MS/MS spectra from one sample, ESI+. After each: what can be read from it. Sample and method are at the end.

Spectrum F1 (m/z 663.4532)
136.061 210
307.111 44
439.205 323
440.209 86
495.265 999 C30H40O4P+
496.270 304
551.328 469 C34H48O4P+
552.330 224
607.389 310
608.392 97
609.396 41
660.965 49
661.494 44
663.455 145 precursor
Identity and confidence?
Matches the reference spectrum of Tris(2,4-di-tert-butylphenyl)phosphate. Formula C42H63O4P, ion [M+H]+, structure CC(C)(C)c1ccc(OP(=O)(Oc2ccc(C(C)(C)C)cc2C(C)(C)C)Oc2ccc(C(C)(C)C)cc2C(C)(C)C)c(C(C)(C)C)c1. Belongs to Organic acids and derivatives > Organic phosphoric acids and derivatives. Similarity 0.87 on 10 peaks. Retention time: 7.5 min.

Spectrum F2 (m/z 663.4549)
383.141 56 C22H24O4P+
439.203 236 C26H32O4P+
440.206 84
495.267 999 C30H40O4P+
496.269 292
497.281 41
551.330 521 C34H48O4P+
552.332 225
607.393 269
608.401 119
609.395 43
663.450 140 precursor
Identity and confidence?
[M+H]+, C42H63O4P, CC(C)(C)c1ccc(OP(=O)(Oc2ccc(C(C)(C)C)cc2C(C)(C)C)Oc2ccc(C(C)(C)C)cc2C(C)(C)C)c(C(C)(C)C)c1, Tris(2,4-di-tert-butylphenyl)phosphate [level 2] Isomers are not excluded. Belongs to Organic phosphoric acids and derivatives. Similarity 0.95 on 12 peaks. Retention time: 7.7 min.

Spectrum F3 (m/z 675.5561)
135.117 72 C10H15+
147.115 45
149.132 59 C11H17+
161.132 40 C12H17+
163.147 46 C12H19+
175.149 49 C13H19+
193.120 41
215.180 54 C16H23+
221.152 47
247.168 65
247.243 68
261.187 59
265.253 127 C18H33O+
275.201 54 C18H27O2+
283.262 102 C18H35O2+
339.269 108 C24H35O+
357.279 999 C24H37O2+
358.283 269
What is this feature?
The ion is C42H75O6+. Class: Steroids and steroid derivatives. Retention time: 8.6 min.

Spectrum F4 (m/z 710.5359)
125.097 56 C8H13O+
135.115 52
145.100 225
147.117 113 C11H15+
149.133 66 C11H17+
159.119 125
161.133 62 C12H17+
163.149 96 C12H19+
173.133 64 C13H17+
175.149 55 C13H19+
185.133 74 C14H17+
199.147 137 C15H19+
201.163 128
209.136 61
213.165 99 C16H21+
215.178 103
227.144 185 C16H19O+
229.159 68 C16H21O+
241.163 65
245.152 201
259.171 91
309.258 999 C23H33+
310.261 306
319.243 165 C24H31+
337.255 473
338.256 206
339.269 53 C24H35O+
355.264 789 C24H35O2+
356.270 210
412.284 224 C26H38NO3+
413.293 116 C26H39NO3+•
414.299 71
430.295 519 C26H40NO4+
431.295 140
707.170 62
708.178 87
Annotation?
Likely formula C44H71NO6 ([M+H]+, ion C44H72NO6+). Class: Steroids and steroid derivatives. Retention time: 8.6 min.
Structure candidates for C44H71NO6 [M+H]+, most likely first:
- 21% CCCCCC=CCC=CCCCCCCCC(=O)OC1CCC2(C)C(CCC3C2CC(=O)C2(C)C(C(C)CCC(=O)NCC(=O)O)CCC32)C1 (in silico)
- 79% not listed

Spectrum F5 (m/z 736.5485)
117.090 8 C6H13O2+
379.259 7
454.294 30 C26H41NNaO4+
455.290 16
660.535 6
661.516 27 C42H70NaO4+
662.518 7
718.539 8 C44H73NNaO5+
719.538 8
733.494 8
734.556 7
736.549 999 precursor
Annotation?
Likely formula C44H75NO6 ([M+Na]+, ion C44H75NNaO6+). Class: Steroids and steroid derivatives. Retention time: 9.3 min.
Structure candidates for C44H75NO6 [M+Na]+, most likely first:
- 5% CCCCCCCCC=CCCCCCCCC(=O)OC1CCC2(C)C(C1)CC(O)C1C2CCC2(C)C(C(C)CCC(=O)NCC(=O)O)CCC12 (in silico)
- 4% CCCCCCCCC=CCCCCCCCC(=O)OC1CCC2(C)C(CCC3C2CC(O)C2(C)C(C(C)CCC(=O)NCC(=O)O)CCC32)C1 (in silico)
- 3% CCCCCCCCC=CCCCCCCCC(=O)OC1CC2CC(O)CCC2(C)C2CCC3(C)C(C(C)CCC(=O)NCC(=O)O)CCC3C12 (in silico)
- 88% not listed

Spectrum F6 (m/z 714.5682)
135.116 50 C10H15+
147.117 52 C11H15+
149.133 72 C11H17+
158.082 82 C7H12NO3+
177.128 58 C12H17O+
201.164 75 C15H21+
211.150 43
215.180 141 C16H23+
229.159 91 C16H21O+
229.196 40 C17H25+
252.160 57 C14H22NO3+
257.189 57
318.205 53
321.256 157
322.260 42
339.268 379 C24H35O+
340.273 78
414.300 999 C26H40NO3+
415.303 303
416.312 51
432.311 42 C26H42NO4+
711.528 53
What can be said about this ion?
Likely formula C44H75NO6 ([M+H]+, ion C44H76NO6+). Class: Steroids and steroid derivatives. Retention time: 9.4 min.
Structure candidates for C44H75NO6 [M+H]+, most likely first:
- 14% CCCCCCCCC=CCCCCCCCC(=O)OC1CCC2(C)C(CCC3C2CC(O)C2(C)C(C(C)CCC(=O)NCC(=O)O)CCC32)C1 (in silico)
- 86% not listed
